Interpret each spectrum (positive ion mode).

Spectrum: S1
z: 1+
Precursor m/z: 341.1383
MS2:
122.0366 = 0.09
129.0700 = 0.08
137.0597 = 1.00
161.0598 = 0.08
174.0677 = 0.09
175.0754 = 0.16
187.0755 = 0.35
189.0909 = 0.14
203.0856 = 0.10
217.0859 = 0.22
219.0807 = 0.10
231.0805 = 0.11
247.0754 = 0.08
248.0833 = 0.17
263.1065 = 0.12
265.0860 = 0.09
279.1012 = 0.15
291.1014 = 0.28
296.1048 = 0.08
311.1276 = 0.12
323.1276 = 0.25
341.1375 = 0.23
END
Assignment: The ion is C20H21O5+. CE 27.5.
Peak assignments: m/z 341.1375 C20H21O5+ precursor; m/z 323.1276 C20H19O4+ (loss of H2O); m/z 311.1276 C19H19O4+ (loss of CH2O); m/z 291.1014 C19H15O3+ (loss of CH6O2); m/z 279.1012 C18H15O3+ (loss of C2H6O2); m/z 265.0860 C17H13O3+ (loss of C3H8O2); m/z 263.1065 C18H15O2+ (loss of C2H6O3); m/z 248.0833 C17H12O2+•; m/z 247.0754 C17H11O2+ (loss of C3H10O3); m/z 231.0805 C17H11O+ (loss of C3H10O4); m/z 219.0807 C16H11O+ (loss of C4H10O4); m/z 217.0859 C13H13O3+ (loss of C7H8O2); m/z 203.0856 C16H11+ (loss of C4H10O5); m/z 189.0909 C12H13O2+ (loss of C8H8O3); m/z 187.0755 C12H11O2+ (loss of C8H10O3); m/z 175.0754 C11H11O2+ (loss of C9H10O3); m/z 161.0598 C10H9O2+ (loss of C10H12O3); m/z 137.0597 C8H9O2+; m/z 129.0700 C10H9+

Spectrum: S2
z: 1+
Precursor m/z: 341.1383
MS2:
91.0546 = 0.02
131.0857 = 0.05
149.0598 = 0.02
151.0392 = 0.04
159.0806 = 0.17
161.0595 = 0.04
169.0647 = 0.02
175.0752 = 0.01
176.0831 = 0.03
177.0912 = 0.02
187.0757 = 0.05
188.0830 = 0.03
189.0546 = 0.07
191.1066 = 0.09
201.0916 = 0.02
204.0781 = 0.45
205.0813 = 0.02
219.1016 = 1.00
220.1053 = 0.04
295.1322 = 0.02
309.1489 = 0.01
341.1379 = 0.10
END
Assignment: The ion is C20H21O5+. CE 27.5.
Peak assignments: m/z 341.1379 C20H21O5+ precursor; m/z 219.1016 C13H15O3+ (loss of C7H6O2); m/z 204.0781 C12H12O3+•; m/z 191.1066 C12H15O2+ (loss of C8H6O3); m/z 189.0546 C11H9O3+ (loss of C9H12O2); m/z 187.0757 C12H11O2+ (loss of C8H10O3); m/z 159.0806 C11H11O+ (loss of C9H10O4); m/z 131.0857 C10H11+

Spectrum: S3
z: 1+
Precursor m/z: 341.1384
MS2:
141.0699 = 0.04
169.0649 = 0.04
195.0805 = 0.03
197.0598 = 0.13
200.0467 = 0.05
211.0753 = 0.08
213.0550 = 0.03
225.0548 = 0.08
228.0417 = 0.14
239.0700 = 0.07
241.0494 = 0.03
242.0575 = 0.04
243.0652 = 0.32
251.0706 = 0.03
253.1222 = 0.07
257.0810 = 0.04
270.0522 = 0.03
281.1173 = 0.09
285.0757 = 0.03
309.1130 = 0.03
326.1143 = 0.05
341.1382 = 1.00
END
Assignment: The ion is C20H21O5+. CE 27.5.
Peak assignments: m/z 341.1382 C20H21O5+ precursor; m/z 309.1130 C19H17O4+ (loss of CH4O); m/z 285.0757 C16H13O5+ (loss of C4H8); m/z 281.1173 C18H17O3+ (loss of C2H4O2); m/z 257.0810 C15H13O4+ (loss of C5H8O); m/z 253.1222 C17H17O2+ (loss of C3H4O3); m/z 251.0706 C16H11O3+ (loss of C4H10O2); m/z 243.0652 C14H11O4+ (loss of C6H10O); m/z 242.0575 C14H10O4+•; m/z 241.0494 C14H9O4+ (loss of C6H12O); m/z 239.0700 C15H11O3+ (loss of C5H10O2); m/z 228.0417 C13H8O4+•; m/z 225.0548 C14H9O3+ (loss of C6H12O2); m/z 213.0550 C13H9O3+ (loss of C7H12O2); m/z 211.0753 C14H11O2+ (loss of C6H10O3); m/z 200.0467 C12H8O3+•; m/z 197.0598 C13H9O2+ (loss of C7H12O3); m/z 195.0805 C14H11O+ (loss of C6H10O4); m/z 169.0649 C12H9O+ (loss of C8H12O4); m/z 141.0699 C11H9+

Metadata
Species named by the depositors: Schisandra chinensis
Acquired on: Q Exactive
Study: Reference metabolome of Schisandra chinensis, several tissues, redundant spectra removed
